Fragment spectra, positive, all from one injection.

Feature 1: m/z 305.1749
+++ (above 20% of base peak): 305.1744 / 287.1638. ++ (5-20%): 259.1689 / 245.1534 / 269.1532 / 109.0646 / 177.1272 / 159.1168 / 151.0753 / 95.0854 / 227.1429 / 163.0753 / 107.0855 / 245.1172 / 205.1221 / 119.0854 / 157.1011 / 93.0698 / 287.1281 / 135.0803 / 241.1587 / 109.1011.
The ion is C18H25O4+. (p = 1.00). Elutes at 7.6 min.
Peak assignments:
93.0698: C7H9+
95.0854: C7H11+
107.0855: C8H11+ loss of C10H14O4
109.0646: C7H9O+ loss of C11H16O3
109.1011: C8H13+ loss of C10H12O4
119.0854: C9H11+ loss of C9H14O4
135.0803: C9H11O+ loss of C9H14O3
151.0753: C9H11O2+ loss of C9H14O2
157.1011: C12H13+ loss of C6H12O4
159.1168: C12H15+ loss of C6H10O4
163.0753: C10H11O2+ loss of C8H14O2
177.1272: C12H17O+ loss of C6H8O3
205.1221: C13H17O2+ loss of C5H8O2
227.1429: C16H19O+ loss of C2H6O3
241.1587: C17H21O+ loss of CH2O2 + H2O
245.1172: C15H17O3+ loss of C3H8O
245.1534: C16H21O2+ loss of C2H4O2
259.1689: C17H23O2+ loss of CH2O2
269.1532: C18H21O2+ loss of 2 H2O
287.1638: C18H23O3+ loss of H2O
305.1744: precursor

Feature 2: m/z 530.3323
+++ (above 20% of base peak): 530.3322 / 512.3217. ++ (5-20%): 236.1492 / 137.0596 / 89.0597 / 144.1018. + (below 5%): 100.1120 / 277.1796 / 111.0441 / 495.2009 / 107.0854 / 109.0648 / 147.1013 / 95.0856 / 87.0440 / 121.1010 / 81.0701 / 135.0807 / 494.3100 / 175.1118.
Ion formula probably C27H48NO9+. (p = 0.69). Elutes at 7.3 min.
Peak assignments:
81.0701: C6H9+
87.0440: C4H7O2+
89.0597: C4H9O2+
95.0856: C7H11+
100.1120: C6H14N+
107.0854: C8H11+
109.0648: C7H9O+
111.0441: C6H7O2+
135.0807: C9H11O+
137.0596: C8H9O2+
144.1018: C7H14NO2+
147.1013: C7H15O3+
175.1118: C12H15O+
236.1492: C10H22NO5+
277.1796: C17H25O3+
494.3100: C27H44NO7+ loss of 2 H2O
512.3217: C27H46NO8+ loss of H2O
530.3322: precursor

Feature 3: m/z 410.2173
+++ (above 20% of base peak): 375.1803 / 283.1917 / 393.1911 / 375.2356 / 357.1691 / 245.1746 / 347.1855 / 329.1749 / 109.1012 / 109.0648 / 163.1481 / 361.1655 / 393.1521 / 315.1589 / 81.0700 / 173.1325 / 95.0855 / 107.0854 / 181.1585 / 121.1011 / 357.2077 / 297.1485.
Likely formula C21H28O7 ([M+NH4]+, ion C21H32NO7+). (p = 0.99). Elutes at 7.3 min.
Peak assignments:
81.0700: C6H9+
95.0855: C7H11+
107.0854: C8H11+
109.0648: C7H9O+
109.1012: C8H13+
163.1481: C12H19+
173.1325: C13H17+
181.1585: C12H21O+
245.1746: C13H25O4+ loss of C8H7NO3
297.1485: C19H21O3+ loss of C2H11NO4
315.1589: C19H23O4+ loss of C2H9NO3
329.1749: C20H25O4+ loss of CH7NO3
347.1855: C20H27O5+ loss of CH5NO2
357.1691: C21H25O5+ loss of 2 H2O + NH3
375.1803: C21H27O6+ loss of H2O + NH3
393.1911: C21H29O7+ loss of NH3

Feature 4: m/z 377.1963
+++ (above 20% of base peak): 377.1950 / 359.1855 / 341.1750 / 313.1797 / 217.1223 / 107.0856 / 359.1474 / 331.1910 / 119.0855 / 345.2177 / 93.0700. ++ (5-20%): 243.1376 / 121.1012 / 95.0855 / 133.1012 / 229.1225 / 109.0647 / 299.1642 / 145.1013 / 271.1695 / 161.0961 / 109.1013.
Likely formula C21H28O6 ([M+H]+, ion C21H29O6+). (p = 0.82). Elutes at 7.5 min.
Peak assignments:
93.0700: C7H9+
95.0855: C7H11+
107.0856: C8H11+
109.0647: C7H9O+
109.1013: C8H13+
119.0855: C9H11+
133.1012: C10H13+
145.1013: C11H13+
161.0961: C11H13O+
217.1223: C14H17O2+ loss of C7H12O4
229.1225: C15H17O2+ loss of C6H12O4
243.1376: C16H19O2+ loss of C5H10O4
271.1695: C18H23O2+ loss of C3H6O4
299.1642: C19H23O3+ loss of C2H6O3
313.1797: C20H25O3+ loss of CH2O2 + H2O
331.1910: C20H27O4+ loss of CH2O2
341.1750: C21H25O4+ loss of 2 H2O
359.1855: C21H27O5+ loss of H2O
377.1950: precursor

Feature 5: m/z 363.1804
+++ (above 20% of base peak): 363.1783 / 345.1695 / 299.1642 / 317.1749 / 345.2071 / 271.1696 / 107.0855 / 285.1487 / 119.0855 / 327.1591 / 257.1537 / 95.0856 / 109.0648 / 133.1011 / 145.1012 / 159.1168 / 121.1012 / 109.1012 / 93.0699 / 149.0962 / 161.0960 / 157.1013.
Likely formula C20H26O6 ([M+H]+, ion C20H27O6+). (p = 0.93). Elutes at 7.6 min.
Peak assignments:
93.0699: C7H9+
95.0856: C7H11+
107.0855: C8H11+
109.0648: C7H9O+
109.1012: C8H13+
119.0855: C9H11+
133.1011: C10H13+
145.1012: C11H13+
149.0962: C10H13O+
157.1013: C12H13+
159.1168: C12H15+
161.0960: C11H13O+
257.1537: C17H21O2+ loss of C3H6O4
271.1696: C18H23O2+ loss of C2H4O4
285.1487: C18H21O3+ loss of C2H6O3
299.1642: C19H23O3+ loss of CH2O2 + H2O
317.1749: C19H25O4+ loss of CH2O2
327.1591: C20H23O4+ loss of 2 H2O
345.1695: C20H25O5+ loss of H2O
363.1783: precursor

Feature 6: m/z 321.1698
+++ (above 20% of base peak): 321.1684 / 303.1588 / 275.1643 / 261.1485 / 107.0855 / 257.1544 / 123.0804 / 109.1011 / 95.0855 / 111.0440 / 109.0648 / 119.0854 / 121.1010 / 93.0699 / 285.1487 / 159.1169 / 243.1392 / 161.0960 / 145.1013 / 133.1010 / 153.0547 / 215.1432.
Likely formula C18H24O5 ([M+H]+, ion C18H25O5+). (p = 0.89). Elutes at 7.4 min.
Peak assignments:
93.0699: C7H9+
95.0855: C7H11+
107.0855: C8H11+
109.0648: C7H9O+
109.1011: C8H13+
111.0440: C6H7O2+
119.0854: C9H11+
123.0804: C8H11O+ loss of C10H14O4
133.1010: C10H13+ loss of C8H12O5
145.1013: C11H13+ loss of C7H12O5
153.0547: C8H9O3+ loss of C10H16O2
159.1169: C12H15+ loss of C6H10O5
161.0960: C11H13O+ loss of C7H12O4
215.1432: C15H19O+ loss of C3H6O4
257.1544: C17H21O2+ loss of CH2O2 + H2O
261.1485: C16H21O3+ loss of C2H4O2
275.1643: C17H23O3+ loss of CH2O2
285.1487: C18H21O3+ loss of 2 H2O
303.1588: C18H23O4+ loss of H2O
321.1684: precursor

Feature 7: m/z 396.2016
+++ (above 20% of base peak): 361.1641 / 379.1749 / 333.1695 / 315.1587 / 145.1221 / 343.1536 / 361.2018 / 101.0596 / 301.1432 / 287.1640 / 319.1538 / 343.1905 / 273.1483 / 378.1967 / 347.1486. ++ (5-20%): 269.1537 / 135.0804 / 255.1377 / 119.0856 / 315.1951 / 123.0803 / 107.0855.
Likely formula C20H26O7 ([M+NH4]+, ion C20H30NO7+). (p = 0.96). Elutes at 7.2 min.
Peak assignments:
101.0596: C5H9O2+
107.0855: C8H11+
119.0856: C9H11+
123.0803: C8H11O+
135.0804: C9H11O+
145.1221: C8H17O2+
255.1377: C17H19O2+ loss of C3H11NO5
269.1537: C18H21O2+ loss of C2H9NO5
273.1483: C17H21O3+ loss of C3H9NO4
287.1640: C18H23O3+ loss of C2H7NO4
301.1432: C18H21O4+ loss of C2H9NO3
315.1587: C19H23O4+ loss of CH7NO3
319.1538: C18H23O5+ loss of C2H7NO2
333.1695: C19H25O5+ loss of CH5NO2
343.1536: C20H23O5+ loss of 2 H2O + NH3
347.1486: C19H23O6+ loss of CH7NO
361.1641: C20H25O6+ loss of H2O + NH3
379.1749: C20H27O7+ loss of NH3

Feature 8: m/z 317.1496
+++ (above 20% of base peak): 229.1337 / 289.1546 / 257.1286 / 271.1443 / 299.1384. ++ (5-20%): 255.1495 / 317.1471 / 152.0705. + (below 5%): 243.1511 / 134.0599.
Likely formula C17H20N2O4 ([M+H]+, ion C17H21N2O4+). Class: Tetrapyrroles and derivatives. (p = 0.86). Elutes at 7.4 min.
Peak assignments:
134.0599: C8H8NO+ loss of C9H13NO3
152.0705: C8H10NO2+ loss of C9H11NO2
229.1337: C14H17N2O+ loss of C3H4O3
255.1495: C16H19N2O+ loss of CH2O3
257.1286: C15H17N2O2+ loss of C2H4O2
271.1443: C16H19N2O2+ loss of CH2O2
289.1546: C16H21N2O3+ loss of CO
299.1384: C17H19N2O3+ loss of H2O
317.1471: precursor
Possible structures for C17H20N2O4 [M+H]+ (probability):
CCC1=C(C)C(=O)NC1=Cc1[nH]c(C=O)c(CCC(=O)O)c1C (in silico) (11%)
CCC1=C(C)C(=Cc2[nH]c(C=O)c(CCC(=O)O)c2C)NC1=O (in silico) (5%)
none of these (84%)

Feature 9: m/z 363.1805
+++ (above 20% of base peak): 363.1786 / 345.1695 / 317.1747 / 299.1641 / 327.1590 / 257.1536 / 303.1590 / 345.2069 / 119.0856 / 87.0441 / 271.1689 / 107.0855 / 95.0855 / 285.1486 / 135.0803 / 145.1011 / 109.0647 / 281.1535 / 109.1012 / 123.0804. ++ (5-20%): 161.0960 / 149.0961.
The ion is C20H27O6+. (p = 1.00). Elutes at 7.3 min.
Peak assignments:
87.0441: C4H7O2+
95.0855: C7H11+
107.0855: C8H11+
109.0647: C7H9O+
109.1012: C8H13+
119.0856: C9H11+
123.0804: C8H11O+
135.0803: C9H11O+
145.1011: C11H13+
149.0961: C10H13O+
161.0960: C11H13O+
257.1536: C17H21O2+ loss of C3H6O4
271.1689: C18H23O2+ loss of C2H4O4
281.1535: C19H21O2+ loss of CH6O4
285.1486: C18H21O3+ loss of C2H6O3
299.1641: C19H23O3+ loss of CH2O2 + H2O
303.1590: C18H23O4+ loss of C2H4O2
317.1747: C19H25O4+ loss of CH2O2
327.1590: C20H23O4+ loss of 2 H2O
345.1695: C20H25O5+ loss of H2O
363.1786: precursor

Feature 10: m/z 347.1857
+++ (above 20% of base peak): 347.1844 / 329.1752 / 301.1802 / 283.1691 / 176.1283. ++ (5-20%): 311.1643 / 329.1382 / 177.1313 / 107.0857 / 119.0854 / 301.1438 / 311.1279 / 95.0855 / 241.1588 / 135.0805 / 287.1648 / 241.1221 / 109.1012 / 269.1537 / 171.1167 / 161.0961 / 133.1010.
The ion is C20H27O5+. (p = 1.00). Elutes at 7.5 min.
Peak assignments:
95.0855: C7H11+
107.0857: C8H11+
109.1012: C8H13+
119.0854: C9H11+
133.1010: C10H13+
135.0805: C9H11O+
161.0961: C11H13O+ loss of C9H14O4
171.1167: C13H15+ loss of C7H12O5
241.1221: C16H17O2+ loss of C4H10O3
241.1588: C17H21O+ loss of C3H6O4
269.1537: C18H21O2+ loss of C2H6O3
283.1691: C19H23O2+ loss of CH2O2 + H2O
287.1648: C18H23O3+ loss of C2H4O2
301.1438: C18H21O4+ loss of C2H6O
301.1802: C19H25O3+ loss of CH2O2
311.1643: C20H23O3+ loss of 2 H2O
329.1752: C20H25O4+ loss of H2O
347.1844: precursor

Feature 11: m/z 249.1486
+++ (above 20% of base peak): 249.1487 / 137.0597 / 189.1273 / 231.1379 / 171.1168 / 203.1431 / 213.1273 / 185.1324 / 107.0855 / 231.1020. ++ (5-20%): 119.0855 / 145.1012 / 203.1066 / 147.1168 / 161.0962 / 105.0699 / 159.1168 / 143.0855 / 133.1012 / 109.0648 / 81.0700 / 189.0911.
Likely formula C15H20O3 ([M+H]+, ion C15H21O3+). (p = 0.79). Elutes at 7.4 min.
Peak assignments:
81.0700: C6H9+ loss of C9H12O3
105.0699: C8H9+ loss of C7H12O3
107.0855: C8H11+ loss of C7H10O3
109.0648: C7H9O+ loss of C8H12O2
119.0855: C9H11+ loss of C6H10O3
133.1012: C10H13+ loss of C5H8O3
137.0597: C8H9O2+ loss of C7H12O
143.0855: C11H11+ loss of C4H10O3
145.1012: C11H13+ loss of C4H8O3
147.1168: C11H15+ loss of C4H6O3
159.1168: C12H15+ loss of C3H6O3
161.0962: C11H13O+ loss of C4H8O2
171.1168: C13H15+ loss of C2H6O3
185.1324: C14H17+ loss of CH2O2 + H2O
189.0911: C12H13O2+ loss of C3H8O
189.1273: C13H17O+ loss of C2H4O2
203.1066: C13H15O2+ loss of C2H6O
203.1431: C14H19O+ loss of CH2O2
213.1273: C15H17O+ loss of 2 H2O
231.1379: C15H19O2+ loss of H2O
249.1487: precursor

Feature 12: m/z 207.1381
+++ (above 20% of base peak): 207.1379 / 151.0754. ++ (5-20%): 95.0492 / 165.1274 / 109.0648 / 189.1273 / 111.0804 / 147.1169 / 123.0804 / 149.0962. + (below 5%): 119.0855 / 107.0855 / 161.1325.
The ion is C13H19O2+. (p = 1.00). Elutes at 7.4 min.
Peak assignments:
95.0492: C6H7O+ loss of C7H12O
107.0855: C8H11+ loss of C5H8O2
109.0648: C7H9O+ loss of C6H10O
111.0804: C7H11O+ loss of C6H8O
119.0855: C9H11+ loss of C4H8O2
123.0804: C8H11O+ loss of C5H8O
147.1169: C11H15+ loss of C2H4O2
149.0962: C10H13O+ loss of C3H6O
151.0754: C9H11O2+ loss of C4H8
161.1325: C12H17+ loss of CH2O2
165.1274: C11H17O+ loss of C2H2O
189.1273: C13H17O+ loss of H2O
207.1379: precursor

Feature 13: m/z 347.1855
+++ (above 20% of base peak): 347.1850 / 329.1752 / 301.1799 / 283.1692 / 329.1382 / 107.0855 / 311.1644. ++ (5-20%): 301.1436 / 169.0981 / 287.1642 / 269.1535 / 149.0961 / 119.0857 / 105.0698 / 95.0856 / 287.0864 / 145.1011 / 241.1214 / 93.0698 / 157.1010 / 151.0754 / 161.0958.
The ion is C20H27O5+. (p = 1.00). Elutes at 7.2 min.
Peak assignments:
93.0698: C7H9+
95.0856: C7H11+
105.0698: C8H9+
107.0855: C8H11+
119.0857: C9H11+
145.1011: C11H13+
149.0961: C10H13O+ loss of C10H14O4
151.0754: C9H11O2+ loss of C11H16O3
157.1010: C12H13+ loss of C8H14O5
161.0958: C11H13O+ loss of C9H14O4
241.1214: C16H17O2+ loss of C4H10O3
269.1535: C18H21O2+ loss of C2H6O3
283.1692: C19H23O2+ loss of CH2O2 + H2O
287.1642: C18H23O3+ loss of C2H4O2
301.1436: C18H21O4+ loss of C2H6O
301.1799: C19H25O3+ loss of CH2O2
311.1644: C20H23O3+ loss of 2 H2O
329.1752: C20H25O4+ loss of H2O
347.1850: precursor

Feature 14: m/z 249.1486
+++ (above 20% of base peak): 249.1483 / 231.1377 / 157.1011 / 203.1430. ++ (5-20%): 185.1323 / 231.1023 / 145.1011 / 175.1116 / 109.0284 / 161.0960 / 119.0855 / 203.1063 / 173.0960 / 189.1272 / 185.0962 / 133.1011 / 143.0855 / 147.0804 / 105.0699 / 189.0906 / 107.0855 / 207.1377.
Likely formula C15H20O3 ([M+H]+, ion C15H21O3+). (p = 0.81). Elutes at 7.2 min.
Peak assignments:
105.0699: C8H9+ loss of C7H12O3
107.0855: C8H11+ loss of C7H10O3
109.0284: C6H5O2+ loss of C9H16O
119.0855: C9H11+ loss of C6H10O3
133.1011: C10H13+ loss of C5H8O3
143.0855: C11H11+ loss of C4H10O3
145.1011: C11H13+ loss of C4H8O3
147.0804: C10H11O+ loss of C5H10O2
157.1011: C12H13+ loss of C3H8O3
161.0960: C11H13O+ loss of C4H8O2
173.0960: C12H13O+ loss of C3H8O2
175.1116: C12H15O+ loss of C3H6O2
185.0962: C13H13O+ loss of C2H8O2
185.1323: C14H17+ loss of CH2O2 + H2O
189.0906: C12H13O2+ loss of C3H8O
189.1272: C13H17O+ loss of C2H4O2
203.1063: C13H15O2+ loss of C2H6O
203.1430: C14H19O+ loss of CH2O2
207.1377: C13H19O2+ loss of C2H2O
231.1377: C15H19O2+ loss of H2O
249.1483: precursor

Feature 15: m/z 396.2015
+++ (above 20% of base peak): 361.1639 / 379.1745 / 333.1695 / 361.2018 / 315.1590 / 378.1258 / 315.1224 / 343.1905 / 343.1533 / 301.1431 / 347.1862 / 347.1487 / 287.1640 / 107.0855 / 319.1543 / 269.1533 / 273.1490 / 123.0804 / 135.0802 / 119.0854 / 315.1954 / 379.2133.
Likely formula C20H26O7 ([M+NH4]+, ion C20H30NO7+). (p = 0.96). Elutes at 7.6 min.
Peak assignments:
107.0855: C8H11+
119.0854: C9H11+
123.0804: C8H11O+
135.0802: C9H11O+
269.1533: C18H21O2+ loss of C2H9NO5
273.1490: C17H21O3+ loss of C3H9NO4
287.1640: C18H23O3+ loss of C2H7NO4
301.1431: C18H21O4+ loss of C2H9NO3
315.1224: C18H19O5+ loss of C2H11NO2
315.1590: C19H23O4+ loss of CH7NO3
319.1543: C18H23O5+ loss of C2H7NO2
333.1695: C19H25O5+ loss of CH5NO2
343.1533: C20H23O5+ loss of 2 H2O + NH3
347.1487: C19H23O6+ loss of CH7NO
361.1639: C20H25O6+ loss of H2O + NH3
379.1745: C20H27O7+ loss of NH3

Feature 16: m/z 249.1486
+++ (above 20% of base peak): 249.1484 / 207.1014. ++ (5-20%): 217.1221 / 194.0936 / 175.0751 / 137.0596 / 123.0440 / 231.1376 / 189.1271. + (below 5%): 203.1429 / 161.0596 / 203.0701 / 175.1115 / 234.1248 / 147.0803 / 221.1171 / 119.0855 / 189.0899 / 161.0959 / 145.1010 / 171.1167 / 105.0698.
The ion is C15H21O3+. (p = 1.00). Elutes at 7.6 min.
Peak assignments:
105.0698: C8H9+ loss of C7H12O3
119.0855: C9H11+ loss of C6H10O3
123.0440: C7H7O2+ loss of C8H14O
137.0596: C8H9O2+ loss of C7H12O
145.1010: C11H13+ loss of C4H8O3
147.0803: C10H11O+ loss of C5H10O2
161.0596: C10H9O2+ loss of C5H12O
161.0959: C11H13O+ loss of C4H8O2
171.1167: C13H15+ loss of C2H6O3
175.0751: C11H11O2+ loss of C4H10O
175.1115: C12H15O+ loss of C3H6O2
189.1271: C13H17O+ loss of C2H4O2
194.0936: C11H14O3+•
203.1429: C14H19O+ loss of CH2O2
207.1014: C12H15O3+ loss of C3H6
217.1221: C14H17O2+ loss of CH4O
221.1171: C13H17O3+ loss of C2H4
231.1376: C15H19O2+ loss of H2O
249.1484: precursor

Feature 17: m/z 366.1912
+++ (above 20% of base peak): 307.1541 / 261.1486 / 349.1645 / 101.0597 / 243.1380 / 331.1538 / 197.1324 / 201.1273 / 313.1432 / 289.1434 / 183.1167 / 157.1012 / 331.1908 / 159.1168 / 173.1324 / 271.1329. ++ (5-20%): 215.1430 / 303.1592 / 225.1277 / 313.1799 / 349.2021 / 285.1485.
Likely formula C19H24O6 ([M+NH4]+, ion C19H28NO6+). (p = 0.97). Elutes at 7.5 min.
Peak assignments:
101.0597: C5H9O2+
157.1012: C12H13+
159.1168: C12H15+
173.1324: C13H17+ loss of C6H11NO6
183.1167: C14H15+ loss of C5H13NO6
197.1324: C15H17+ loss of C4H11NO6
201.1273: C14H17O+ loss of C5H11NO5
215.1430: C15H19O+ loss of C4H9NO5
225.1277: C16H17O+ loss of C3H11NO5
243.1380: C16H19O2+ loss of C3H9NO4
261.1486: C16H21O3+ loss of C3H7NO3
271.1329: C17H19O3+ loss of C2H9NO3
285.1485: C18H21O3+ loss of CH7NO3
289.1434: C17H21O4+ loss of C2H7NO2
303.1592: C18H23O4+ loss of CH5NO2
307.1541: C17H23O5+ loss of C2H5NO
313.1432: C19H21O4+ loss of 2 H2O + NH3
331.1538: C19H23O5+ loss of H2O + NH3
349.1645: C19H25O6+ loss of NH3

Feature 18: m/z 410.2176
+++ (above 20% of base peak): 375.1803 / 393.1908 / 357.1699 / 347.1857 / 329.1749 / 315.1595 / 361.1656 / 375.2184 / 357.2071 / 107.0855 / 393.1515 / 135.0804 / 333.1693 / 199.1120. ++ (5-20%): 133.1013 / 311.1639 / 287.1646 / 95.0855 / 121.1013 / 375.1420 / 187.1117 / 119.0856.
Likely formula C21H28O7 ([M+NH4]+, ion C21H32NO7+). (p = 0.97). Elutes at 7.5 min.
Peak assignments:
95.0855: C7H11+
107.0855: C8H11+
119.0856: C9H11+
133.1013: C10H13+
135.0804: C9H11O+
187.1117: C13H15O+
199.1120: C14H15O+
287.1646: C18H23O3+ loss of C3H9NO4
311.1639: C20H23O3+ loss of CH9NO4
315.1595: C19H23O4+ loss of C2H9NO3
329.1749: C20H25O4+ loss of CH7NO3
333.1693: C19H25O5+ loss of C2H7NO2
347.1857: C20H27O5+ loss of CH5NO2
357.1699: C21H25O5+ loss of 2 H2O + NH3
375.1803: C21H27O6+ loss of H2O + NH3
393.1908: C21H29O7+ loss of NH3

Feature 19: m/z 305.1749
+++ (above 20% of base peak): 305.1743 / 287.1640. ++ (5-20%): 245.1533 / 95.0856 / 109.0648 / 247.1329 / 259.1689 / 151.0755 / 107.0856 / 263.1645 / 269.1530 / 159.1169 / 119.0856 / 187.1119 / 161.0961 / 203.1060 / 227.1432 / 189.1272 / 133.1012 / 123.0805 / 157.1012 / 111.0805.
The ion is C18H25O4+. (p = 0.99). Elutes at 7.5 min.
Peak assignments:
95.0856: C7H11+
107.0856: C8H11+ loss of C10H14O4
109.0648: C7H9O+ loss of C11H16O3
111.0805: C7H11O+ loss of C11H14O3
119.0856: C9H11+ loss of C9H14O4
123.0805: C8H11O+ loss of C10H14O3
133.1012: C10H13+ loss of C8H12O4
151.0755: C9H11O2+ loss of C9H14O2
157.1012: C12H13+ loss of C6H12O4
159.1169: C12H15+ loss of C6H10O4
161.0961: C11H13O+ loss of C7H12O3
187.1119: C13H15O+ loss of C5H10O3
189.1272: C13H17O+ loss of C5H8O3
203.1060: C13H15O2+ loss of C5H10O2
227.1432: C16H19O+ loss of C2H6O3
245.1533: C16H21O2+ loss of C2H4O2
247.1329: C15H19O3+ loss of C3H6O
259.1689: C17H23O2+ loss of CH2O2
263.1645: C16H23O3+ loss of C2H2O
269.1530: C18H21O2+ loss of 2 H2O
287.1640: C18H23O3+ loss of H2O
305.1743: precursor

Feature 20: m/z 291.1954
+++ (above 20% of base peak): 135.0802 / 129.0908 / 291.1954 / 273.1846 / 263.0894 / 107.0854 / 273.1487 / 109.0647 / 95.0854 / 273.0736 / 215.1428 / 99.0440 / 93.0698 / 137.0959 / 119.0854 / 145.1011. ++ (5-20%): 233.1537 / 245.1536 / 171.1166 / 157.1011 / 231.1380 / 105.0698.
The ion is C18H27O3+. (p = 1.00). Elutes at 7.7 min.
Peak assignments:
93.0698: C7H9+ loss of C11H18O3
95.0854: C7H11+ loss of C11H16O3
99.0440: C5H7O2+ loss of C13H20O
105.0698: C8H9+ loss of C10H18O3
107.0854: C8H11+ loss of C10H16O3
109.0647: C7H9O+ loss of C11H18O2
119.0854: C9H11+ loss of C9H16O3
129.0908: C7H13O2+ loss of C11H14O
135.0802: C9H11O+ loss of C9H16O2
137.0959: C9H13O+ loss of C9H14O2
145.1011: C11H13+ loss of C7H14O3
157.1011: C12H13+ loss of C6H14O3
171.1166: C13H15+ loss of C5H12O3
215.1428: C15H19O+ loss of C3H8O2
231.1380: C15H19O2+ loss of C3H8O
233.1537: C15H21O2+ loss of C3H6O
245.1536: C16H21O2+ loss of C2H6O
273.1846: C18H25O2+ loss of H2O
291.1954: precursor

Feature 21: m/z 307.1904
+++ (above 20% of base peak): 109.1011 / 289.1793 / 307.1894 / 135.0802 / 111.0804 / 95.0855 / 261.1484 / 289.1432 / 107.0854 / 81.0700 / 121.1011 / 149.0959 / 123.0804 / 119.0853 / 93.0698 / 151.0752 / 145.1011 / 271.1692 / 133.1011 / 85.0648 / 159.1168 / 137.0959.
The ion is C18H27O4+. (p = 0.99). Elutes at 7.6 min.
Peak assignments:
81.0700: C6H9+
85.0648: C5H9O+
93.0698: C7H9+
95.0855: C7H11+
107.0854: C8H11+
109.1011: C8H13+ loss of C10H14O4
111.0804: C7H11O+ loss of C11H16O3
119.0853: C9H11+ loss of C9H16O4
123.0804: C8H11O+ loss of C10H16O3
133.1011: C10H13+ loss of C8H14O4
135.0802: C9H11O+ loss of C9H16O3
137.0959: C9H13O+ loss of C9H14O3
145.1011: C11H13+ loss of C7H14O4
149.0959: C10H13O+ loss of C8H14O3
151.0752: C9H11O2+ loss of C9H16O2
159.1168: C12H15+ loss of C6H12O4
261.1484: C16H21O3+ loss of C2H6O
271.1692: C18H23O2+ loss of 2 H2O
289.1793: C18H25O3+ loss of H2O
307.1894: precursor

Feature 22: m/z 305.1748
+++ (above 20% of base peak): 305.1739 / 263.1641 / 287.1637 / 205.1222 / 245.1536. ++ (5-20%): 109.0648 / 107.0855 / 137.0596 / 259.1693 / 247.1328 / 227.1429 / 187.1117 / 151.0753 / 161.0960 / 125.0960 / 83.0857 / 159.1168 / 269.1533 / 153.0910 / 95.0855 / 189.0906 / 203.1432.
The ion is C18H25O4+. (p = 1.00). Elutes at 7.4 min.
Peak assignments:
83.0857: C6H11+
95.0855: C7H11+
107.0855: C8H11+ loss of C10H14O4
109.0648: C7H9O+ loss of C11H16O3
125.0960: C8H13O+ loss of C10H12O3
137.0596: C8H9O2+ loss of C10H16O2
151.0753: C9H11O2+ loss of C9H14O2
153.0910: C9H13O2+ loss of C9H12O2
159.1168: C12H15+ loss of C6H10O4
161.0960: C11H13O+ loss of C7H12O3
187.1117: C13H15O+ loss of C5H10O3
189.0906: C12H13O2+ loss of C6H12O2
203.1432: C14H19O+ loss of C4H6O3
205.1222: C13H17O2+ loss of C5H8O2
227.1429: C16H19O+ loss of C2H6O3
245.1536: C16H21O2+ loss of C2H4O2
247.1328: C15H19O3+ loss of C3H6O
259.1693: C17H23O2+ loss of CH2O2
263.1641: C16H23O3+ loss of C2H2O
269.1533: C18H21O2+ loss of 2 H2O
287.1637: C18H23O3+ loss of H2O
305.1739: precursor

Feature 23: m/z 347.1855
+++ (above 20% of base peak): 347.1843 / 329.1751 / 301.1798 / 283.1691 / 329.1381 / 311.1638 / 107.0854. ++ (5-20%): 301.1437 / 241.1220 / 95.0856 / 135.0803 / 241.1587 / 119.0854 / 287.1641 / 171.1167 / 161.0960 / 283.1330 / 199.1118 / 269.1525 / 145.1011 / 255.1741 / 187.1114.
The ion is C20H27O5+. (p = 1.00). Elutes at 7.3 min.
Peak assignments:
95.0856: C7H11+
107.0854: C8H11+
119.0854: C9H11+
135.0803: C9H11O+
145.1011: C11H13+
161.0960: C11H13O+ loss of C9H14O4
171.1167: C13H15+ loss of C7H12O5
187.1114: C13H15O+ loss of C7H12O4
199.1118: C14H15O+ loss of C6H12O4
241.1220: C16H17O2+ loss of C4H10O3
241.1587: C17H21O+ loss of C3H6O4
255.1741: C18H23O+ loss of C2H4O4
269.1525: C18H21O2+ loss of C2H6O3
283.1330: C18H19O3+ loss of C2H8O2
283.1691: C19H23O2+ loss of CH2O2 + H2O
287.1641: C18H23O3+ loss of C2H4O2
301.1437: C18H21O4+ loss of C2H6O
301.1798: C19H25O3+ loss of CH2O2
311.1638: C20H23O3+ loss of 2 H2O
329.1751: C20H25O4+ loss of H2O
347.1843: precursor

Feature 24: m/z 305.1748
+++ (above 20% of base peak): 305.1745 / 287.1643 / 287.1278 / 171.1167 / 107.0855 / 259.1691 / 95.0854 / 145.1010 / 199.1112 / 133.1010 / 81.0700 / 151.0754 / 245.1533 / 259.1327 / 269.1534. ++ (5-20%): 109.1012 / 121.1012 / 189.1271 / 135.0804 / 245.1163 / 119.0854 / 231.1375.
The ion is C18H25O4+. (p = 1.00). Elutes at 7.2 min.
Peak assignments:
81.0700: C6H9+
95.0854: C7H11+
107.0855: C8H11+ loss of C10H14O4
109.1012: C8H13+ loss of C10H12O4
119.0854: C9H11+ loss of C9H14O4
133.1010: C10H13+ loss of C8H12O4
135.0804: C9H11O+ loss of C9H14O3
145.1010: C11H13+ loss of C7H12O4
151.0754: C9H11O2+ loss of C9H14O2
171.1167: C13H15+ loss of C5H10O4
189.1271: C13H17O+ loss of C5H8O3
199.1112: C14H15O+ loss of C4H10O3
231.1375: C15H19O2+ loss of C3H6O2
245.1163: C15H17O3+ loss of C3H8O
245.1533: C16H21O2+ loss of C2H4O2
259.1327: C16H19O3+ loss of C2H6O
259.1691: C17H23O2+ loss of CH2O2
269.1534: C18H21O2+ loss of 2 H2O
287.1643: C18H23O3+ loss of H2O
305.1745: precursor

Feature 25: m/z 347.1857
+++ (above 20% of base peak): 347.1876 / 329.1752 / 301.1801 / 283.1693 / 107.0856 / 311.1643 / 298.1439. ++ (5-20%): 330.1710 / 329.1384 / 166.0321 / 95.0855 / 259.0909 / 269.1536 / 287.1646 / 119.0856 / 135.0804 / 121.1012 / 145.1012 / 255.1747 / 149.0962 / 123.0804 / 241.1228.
Not annotated. Elutes at 7.4 min.

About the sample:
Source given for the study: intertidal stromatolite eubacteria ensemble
Instrument: Q Exactive
Preparation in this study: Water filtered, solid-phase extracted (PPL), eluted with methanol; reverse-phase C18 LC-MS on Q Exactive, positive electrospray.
Site: S2
Material: pool water (dissolved organic matter)
Method: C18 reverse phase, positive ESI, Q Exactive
Setting: stromatolite barrage pool
Extract: methanol (100%)
Title: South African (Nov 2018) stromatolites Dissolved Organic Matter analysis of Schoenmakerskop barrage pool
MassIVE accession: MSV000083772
